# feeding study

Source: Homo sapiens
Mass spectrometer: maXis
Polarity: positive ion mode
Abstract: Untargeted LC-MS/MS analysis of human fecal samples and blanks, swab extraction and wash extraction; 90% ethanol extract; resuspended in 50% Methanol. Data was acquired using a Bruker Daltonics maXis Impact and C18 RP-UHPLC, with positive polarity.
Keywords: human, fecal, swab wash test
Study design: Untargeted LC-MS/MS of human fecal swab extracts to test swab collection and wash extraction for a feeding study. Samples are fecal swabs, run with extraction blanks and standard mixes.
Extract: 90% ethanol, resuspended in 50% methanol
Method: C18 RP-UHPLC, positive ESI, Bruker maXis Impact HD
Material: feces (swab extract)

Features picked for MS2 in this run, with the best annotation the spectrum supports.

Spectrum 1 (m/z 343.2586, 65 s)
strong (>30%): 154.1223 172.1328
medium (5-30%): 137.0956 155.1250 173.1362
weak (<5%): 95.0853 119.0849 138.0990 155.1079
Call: The ion is C18H35N2O4+. Class: Carboxylic acids and derivatives.
Fragment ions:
  172.1328: C9H18NO2+
  154.1223: C9H16NO+
  137.0956: C9H13O+

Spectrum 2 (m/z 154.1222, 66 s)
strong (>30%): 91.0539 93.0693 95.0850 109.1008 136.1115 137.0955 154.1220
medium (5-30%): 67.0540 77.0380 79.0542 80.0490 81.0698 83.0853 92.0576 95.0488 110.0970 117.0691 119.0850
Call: The ion is C9H16NO+.
Fragment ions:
  154.1220: C9H16NO+ (precursor)
  137.0955: C9H13O+ (loss of NH3)
  136.1115: C9H14N+ (loss of H2O)
  119.0850: C9H11+ (loss of H2O + NH3)
  110.0970: C7H12N+ (loss of C2H4O)
  109.1008: C8H13+ (loss of CH3NO)
  95.0850: C7H11+ (loss of C2H5NO)
  95.0488: C6H7O+ (loss of C3H9N)
  93.0693: C7H9+ (loss of C2H7NO)
  91.0539: C7H7+ (loss of C2H9NO)
  83.0853: C6H11+ (loss of C3H5NO)
  81.0698: C6H9+ (loss of C3H7NO)
  80.0490: C5H6N+ (loss of C4H10O)
  79.0542: C6H7+ (loss of C3H9NO)
  77.0380: C6H5+ (loss of C3H11NO)
  67.0540: C5H7+ (loss of C4H9NO)

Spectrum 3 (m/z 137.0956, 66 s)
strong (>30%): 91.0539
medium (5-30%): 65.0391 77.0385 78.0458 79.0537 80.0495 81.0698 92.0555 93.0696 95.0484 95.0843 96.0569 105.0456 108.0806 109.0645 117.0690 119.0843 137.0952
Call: Tentative composition C9H13O+. May be an in-source fragment. Possibly an in-source product of 1.
Fragment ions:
  137.0952: C9H13O+ (precursor)
  119.0843: C9H11+ (loss of H2O)
  109.0645: C7H9O+ (loss of C2H4)
  95.0843: C7H11+ (loss of C2H2O)
  95.0484: C6H7O+ (loss of C3H6)
  93.0696: C7H9+ (loss of C2H4O)
  91.0539: C7H7+ (loss of C2H6O)
  81.0698: C6H9+ (loss of C3H4O)
  79.0537: C6H7+ (loss of C3H6O)
  77.0385: C6H5+ (loss of C3H8O)
  65.0391: C5H5+ (loss of C4H8O)

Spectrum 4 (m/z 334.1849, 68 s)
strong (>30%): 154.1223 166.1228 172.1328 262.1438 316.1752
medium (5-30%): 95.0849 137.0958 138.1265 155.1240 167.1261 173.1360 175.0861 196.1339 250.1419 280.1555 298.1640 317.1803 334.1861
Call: C15H28NO7+; most likely C15H27NO7 as [M+H]+. No structure assigned.
Fragment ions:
  334.1861: C15H28NO7+ (precursor)
  316.1752: C15H26NO6+ (loss of H2O)
  298.1640: C15H24NO5+ (loss of 2 H2O)
  280.1555: C15H22NO4+ (loss of 3 H2O)
  262.1438: C15H20NO3+ (loss of H8O4)
  250.1419: C14H20NO3+ (loss of CH8O4)
  196.1339: C11H18NO2+
  172.1328: C9H18NO2+
  166.1228: C10H16NO+
  154.1223: C9H16NO+
  138.1265: C9H16N+
  137.0958: C9H13O+
  95.0849: C7H11+

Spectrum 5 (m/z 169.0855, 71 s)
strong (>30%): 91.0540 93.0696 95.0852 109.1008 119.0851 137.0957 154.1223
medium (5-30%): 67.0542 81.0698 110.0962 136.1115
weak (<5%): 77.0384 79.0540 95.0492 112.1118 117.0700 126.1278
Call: The ion is C9H13O3+.
Fragment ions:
  95.0852: C7H11+ (loss of C2H2O3)
  93.0696: C7H9+ (loss of C2H4O3)
  91.0540: C7H7+ (loss of C2H6O3)
  81.0698: C6H9+ (loss of C3H4O3)
  79.0540: C6H7+ (loss of C3H6O3)
  67.0542: C5H7+

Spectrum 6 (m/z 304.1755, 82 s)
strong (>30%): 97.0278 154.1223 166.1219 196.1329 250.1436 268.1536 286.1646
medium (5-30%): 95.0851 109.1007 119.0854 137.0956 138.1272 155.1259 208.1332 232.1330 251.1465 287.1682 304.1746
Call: C14H26NO6+; most likely C14H25NO6 as [M+H]+. No structure assigned.
Fragment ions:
  304.1746: C14H26NO6+ (precursor)
  286.1646: C14H24NO5+ (loss of H2O)
  268.1536: C14H22NO4+ (loss of 2 H2O)
  250.1436: C14H20NO3+ (loss of 3 H2O)
  232.1330: C14H18NO2+ (loss of H8O4)
  208.1332: C12H18NO2+ (loss of C2H8O4)
  196.1329: C11H18NO2+
  166.1219: C10H16NO+
  154.1223: C9H16NO+
  138.1272: C9H16N+
  137.0956: C9H13O+
  119.0854: C9H11+
  109.1007: C8H13+
  97.0278: C5H5O2+
  95.0851: C7H11+
Possible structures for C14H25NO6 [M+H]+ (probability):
  O=C(O)CC1(CNCC2(O)OCC(O)C2O)CCCCC1 (in silico) 0.14
  CC(C)CC1CC(=O)N(CC2(O)OCC(O)C(O)C2O)C1 0.03
  something else 0.83

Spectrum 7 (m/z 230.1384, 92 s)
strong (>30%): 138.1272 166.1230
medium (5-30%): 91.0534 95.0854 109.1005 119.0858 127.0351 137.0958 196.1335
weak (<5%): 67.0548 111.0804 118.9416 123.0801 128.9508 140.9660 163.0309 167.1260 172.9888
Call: C11H20NO4+; most likely C11H19NO4 as [M+H]+. No structure assigned.
Fragment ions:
  166.1230: C10H16NO+ (loss of CH2O2 + H2O)
  138.1272: C9H16N+ (loss of C2H4O4)
  137.0958: C9H13O+ (loss of C2H7NO3)
  119.0858: C9H11+
  109.1005: C8H13+
  95.0854: C7H11+
  91.0534: C7H7+
Possible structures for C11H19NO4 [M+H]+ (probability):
  O=C(O)CNCC1(CC(=O)O)CCCCC1 (in silico) 0.17
  something else 0.83

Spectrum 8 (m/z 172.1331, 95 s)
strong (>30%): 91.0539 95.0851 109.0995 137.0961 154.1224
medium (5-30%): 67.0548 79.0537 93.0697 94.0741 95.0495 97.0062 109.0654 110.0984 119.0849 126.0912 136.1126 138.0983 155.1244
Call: Tentative: gabapentin (C9H17NO2, [M+H]+), NCC1(CC(=O)O)CCCCC1, or a close isomer.
Fragment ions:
  154.1224: C9H16NO+ (loss of H2O)
  137.0961: C9H13O+ (loss of H2O + NH3)
  136.1126: C9H14N+ (loss of 2 H2O)
  119.0849: C9H11+ (loss of 2 H2O + NH3)
  95.0851: C7H11+ (loss of C2H7NO2)
  93.0697: C7H9+ (loss of C2H9NO2)
  91.0539: C7H7+ (loss of C2H11NO2)
  79.0537: C6H7+ (loss of C3H11NO2)
  67.0548: C5H7+

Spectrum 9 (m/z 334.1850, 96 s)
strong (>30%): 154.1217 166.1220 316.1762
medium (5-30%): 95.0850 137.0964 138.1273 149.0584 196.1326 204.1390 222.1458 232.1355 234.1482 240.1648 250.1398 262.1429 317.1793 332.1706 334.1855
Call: C15H28NO7+; most likely C15H27NO7 as [M+H]+. No structure assigned.
Fragment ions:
  334.1855: C15H28NO7+ (precursor)
  316.1762: C15H26NO6+ (loss of H2O)
  262.1429: C15H20NO3+ (loss of H8O4)
  234.1482: C14H20NO2+
  204.1390: C13H18NO+
  196.1326: C11H18NO2+
  166.1220: C10H16NO+
  154.1217: C9H16NO+
  149.0584: C9H9O2+
  138.1273: C9H16N+
  137.0964: C9H13O+
  95.0850: C7H11+

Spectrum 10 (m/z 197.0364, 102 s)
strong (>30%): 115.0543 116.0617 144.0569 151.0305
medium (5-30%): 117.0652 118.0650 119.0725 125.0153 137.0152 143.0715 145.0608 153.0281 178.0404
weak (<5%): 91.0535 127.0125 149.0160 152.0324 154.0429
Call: C10H10ClO2+; most likely C10H9ClO2 as [M+H]+. No structure assigned.
Fragment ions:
  151.0305: C9H8Cl+ (loss of CH2O2)
  144.0569: C10H8O+•
  137.0152: C8H6Cl+ (loss of C2H4O2)
  125.0153: C7H6Cl+ (loss of C3H4O2)
  116.0617: C9H8+•
  115.0543: C9H7+ (loss of CH3ClO2)

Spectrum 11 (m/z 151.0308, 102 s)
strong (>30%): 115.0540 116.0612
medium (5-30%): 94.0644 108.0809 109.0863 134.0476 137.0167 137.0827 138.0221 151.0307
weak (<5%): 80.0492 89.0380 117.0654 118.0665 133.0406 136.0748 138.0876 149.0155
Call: The ion is C9H8Cl+. May be an in-source fragment.
Fragment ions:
  151.0307: C9H8Cl+ (precursor)
  116.0612: C9H8+•
  115.0540: C9H7+ (loss of HCl)

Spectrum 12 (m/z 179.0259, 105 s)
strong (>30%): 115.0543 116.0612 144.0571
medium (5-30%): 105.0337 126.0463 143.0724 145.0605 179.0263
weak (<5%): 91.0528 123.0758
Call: C10H8ClO+; most likely C10H7ClO as [M+H]+. No structure assigned.
Fragment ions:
  179.0263: C10H8ClO+ (precursor)
  144.0571: C10H8O+•
  116.0612: C9H8+•
  115.0543: C9H7+ (loss of CHClO)
  105.0337: C7H5O+ (loss of C3H3Cl)
Possible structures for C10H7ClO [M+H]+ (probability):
  4-chloronaphthalen-1-ol, Oc1ccc(Cl)c2ccccc12 0.07
  2-Chloro-6-naphthol, Oc1ccc2cc(Cl)ccc2c1 0.04
  something else 0.89

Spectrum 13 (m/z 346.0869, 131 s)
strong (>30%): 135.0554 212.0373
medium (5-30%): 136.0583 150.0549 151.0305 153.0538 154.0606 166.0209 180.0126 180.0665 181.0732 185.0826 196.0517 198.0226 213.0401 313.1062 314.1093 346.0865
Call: C16H16N3O4S+; most likely C16H15N3O4S as [M+H]+. No structure assigned.
Fragment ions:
  346.0865: C16H16N3O4S+ (precursor)
  313.1062: C16H15N3O4+•
  212.0373: C9H10NO3S+
  198.0226: C8H8NO3S+
  181.0732: C9H11NO3+•
  154.0606: C6H8N3O2+
  153.0538: C8H9O3+
  150.0549: C8H8NO2+
  135.0554: C7H7N2O+
Possible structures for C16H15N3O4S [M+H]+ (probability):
  COc1c(C(=O)O)cnc(CSc2nc3ccc(O)cc3[nH]2)c1C (in silico) 0.19
  something else 0.81

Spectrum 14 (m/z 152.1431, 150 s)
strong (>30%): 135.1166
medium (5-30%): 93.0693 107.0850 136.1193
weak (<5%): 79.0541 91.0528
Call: The ion is C10H18N+. Class: Organonitrogen compounds.
Fragment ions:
  135.1166: C10H15+ (loss of NH3)
  107.0850: C8H11+ (loss of C2H7N)
  93.0693: C7H9+ (loss of C3H9N)
  79.0541: C6H7+ (loss of C4H11N)

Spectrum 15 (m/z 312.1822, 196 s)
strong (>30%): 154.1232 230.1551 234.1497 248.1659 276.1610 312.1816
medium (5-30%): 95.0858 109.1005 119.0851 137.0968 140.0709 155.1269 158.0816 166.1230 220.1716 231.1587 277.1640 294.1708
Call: The ion is C16H26NO5+.
Fragment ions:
  312.1816: C16H26NO5+ (precursor)
  294.1708: C16H24NO4+ (loss of H2O)
  234.1497: C14H20NO2+ (loss of C2H6O3)
  230.1551: C15H20NO+ (loss of CH6O4)
  166.1230: C10H16NO+
  158.0816: C7H12NO3+
  154.1232: C9H16NO+
  140.0709: C7H10NO2+
  137.0968: C9H13O+
  119.0851: C9H11+
  109.1005: C8H13+
  95.0858: C7H11+

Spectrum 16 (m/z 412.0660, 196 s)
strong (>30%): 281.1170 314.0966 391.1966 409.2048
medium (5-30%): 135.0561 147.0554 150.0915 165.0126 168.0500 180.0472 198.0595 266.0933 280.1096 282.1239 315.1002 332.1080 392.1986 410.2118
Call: C16H18N3O6S2+; most likely C16H17N3O6S2 as [M+H]+. No structure assigned.
Fragment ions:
  332.1080: C16H18N3O3S+ (loss of SO3)
  314.0966: C16H16N3O2S+ (loss of H2O4S)
  280.1096: C13H18N3O2S+
  180.0472: C9H10NOS+
  165.0126: C3H5N2O6+
  150.0915: C9H12NO+
  147.0554: C8H7N2O+
  135.0561: C7H7N2O+
Possible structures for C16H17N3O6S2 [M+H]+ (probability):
  COc1c(C)cnc(CSc2nc3ccc(O)cc3[nH]2)c1COS(=O)(=O)O (in silico) 0.07
  COc1c(COS(=O)(=O)O)cnc(CSc2nc3ccc(O)cc3[nH]2)c1C (in silico) 0.04
  something else 0.89

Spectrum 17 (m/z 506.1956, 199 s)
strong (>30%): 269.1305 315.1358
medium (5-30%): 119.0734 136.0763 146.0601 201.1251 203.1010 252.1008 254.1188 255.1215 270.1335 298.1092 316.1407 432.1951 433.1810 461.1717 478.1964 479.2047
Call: C27H28N3O7+; most likely C27H27N3O7 as [M+H]+. No structure assigned. Class: Carboxylic acids and derivatives.
Fragment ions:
  478.1964: C26H28N3O6+ (loss of CO)
  461.1717: C26H25N2O6+ (loss of CH3NO)
  298.1092: C20H14N2O+•
  269.1305: C21H17+
  254.1188: C16H16NO2+
  252.1008: C16H14NO2+
  203.1010: C8H15N2O4+
  146.0601: C9H8NO+
  136.0763: C8H10NO+
  119.0734: C8H9N+•
Possible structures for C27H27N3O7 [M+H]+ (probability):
  NC1Cc2ccc(O)c(c2)Oc2ccc(cc2)CC(C(=O)O)NC(=O)C(Cc2ccc(O)cc2)NC1=O (in silico) 0.14
  NC1Cc2ccc(cc2)Oc2cc(ccc2O)CC(C(=O)O)N=C(O)C(Cc2ccc(O)cc2)N=C1O (in silico) 0.03
  something else 0.83

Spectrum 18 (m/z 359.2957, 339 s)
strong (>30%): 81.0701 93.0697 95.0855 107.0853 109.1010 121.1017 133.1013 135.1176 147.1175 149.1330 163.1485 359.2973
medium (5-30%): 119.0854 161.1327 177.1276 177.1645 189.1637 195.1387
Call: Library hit: Lithocholic acid; C24H40O3; [M+H-H2O]+; CC(CCC(=O)O)C1CCC2C3CCC4CC(O)CCC4(C)C3CCC12C.
Fragment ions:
  359.2973: C24H39O2+ (precursor)
  195.1387: C12H19O2+
  189.1637: C14H21+
  177.1645: C13H21+
  177.1276: C12H17O+
  163.1485: C12H19+
  161.1327: C12H17+
  149.1330: C11H17+
  147.1175: C11H15+
  135.1176: C10H15+
  133.1013: C10H13+
  121.1017: C9H13+
  119.0854: C9H11+
  109.1010: C8H13+
  107.0853: C8H11+
  95.0855: C7H11+
  93.0697: C7H9+
  81.0701: C6H9+

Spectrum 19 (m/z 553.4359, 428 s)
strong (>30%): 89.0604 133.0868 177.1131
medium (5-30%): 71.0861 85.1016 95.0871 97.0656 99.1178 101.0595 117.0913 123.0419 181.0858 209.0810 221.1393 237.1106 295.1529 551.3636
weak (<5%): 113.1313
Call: C29H61O9+; most likely C29H60O9 as [M+H]+. No structure assigned.
Fragment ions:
  237.1106: C13H17O4+
  221.1393: C10H21O5+
  209.0810: C11H13O4+
  181.0858: C10H13O3+
  133.0868: C6H13O3+
  117.0913: C6H13O2+
  113.1313: C8H17+
  101.0595: C5H9O2+
  99.1178: C7H15+
  97.0656: C6H9O+
  89.0604: C4H9O2+
  85.1016: C6H13+
  71.0861: C5H11+
Possible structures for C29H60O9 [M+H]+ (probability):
  CCCCCCCCCCCCCOCCOCCOCCOCCOCCOCCOCCOCCO 0.28
  something else 0.72

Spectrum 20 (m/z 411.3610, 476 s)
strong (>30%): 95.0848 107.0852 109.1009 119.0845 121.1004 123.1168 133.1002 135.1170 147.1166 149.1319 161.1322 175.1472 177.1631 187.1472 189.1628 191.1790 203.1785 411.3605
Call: C29H47O+; most likely C29H46O as [M+H]+. No structure assigned.
Fragment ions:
  411.3605: C29H47O+ (precursor)
  203.1785: C15H23+
  191.1790: C14H23+
  189.1628: C14H21+
  187.1472: C14H19+
  177.1631: C13H21+
  175.1472: C13H19+
  161.1322: C12H17+
  149.1319: C11H17+
  147.1166: C11H15+
  135.1170: C10H15+
  133.1002: C10H13+
  123.1168: C9H15+
  121.1004: C9H13+
  119.0845: C9H11+
  109.1009: C8H13+
  107.0852: C8H11+
  95.0848: C7H11+
Possible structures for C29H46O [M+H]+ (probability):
  CC1(C)CCC2CCC3(C)C(=CCC4C5(C)CCC(=O)C(C)(C)C5CCC43C)C2C1 0.29
  CC1CCC2(C)CCC3(C)C(=CCC4C5(C)CCC(=O)C(C)C5CCC43C)C2C1C 0.03
  something else 0.68

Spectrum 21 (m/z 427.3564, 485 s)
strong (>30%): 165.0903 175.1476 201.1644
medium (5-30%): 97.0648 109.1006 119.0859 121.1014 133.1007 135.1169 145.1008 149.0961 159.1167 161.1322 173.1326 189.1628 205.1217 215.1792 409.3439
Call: The ion is C29H47O2+.
Fragment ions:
  409.3439: C29H45O+ (loss of H2O)
  215.1792: C16H23+
  205.1217: C13H17O2+
  201.1644: C15H21+
  189.1628: C14H21+
  175.1476: C13H19+
  173.1326: C13H17+
  165.0903: C10H13O2+
  161.1322: C12H17+
  159.1167: C12H15+
  149.0961: C10H13O+
  145.1008: C11H13+
  135.1169: C10H15+
  133.1007: C10H13+
  121.1014: C9H13+
  119.0859: C9H11+
  109.1006: C8H13+
  97.0648: C6H9O+
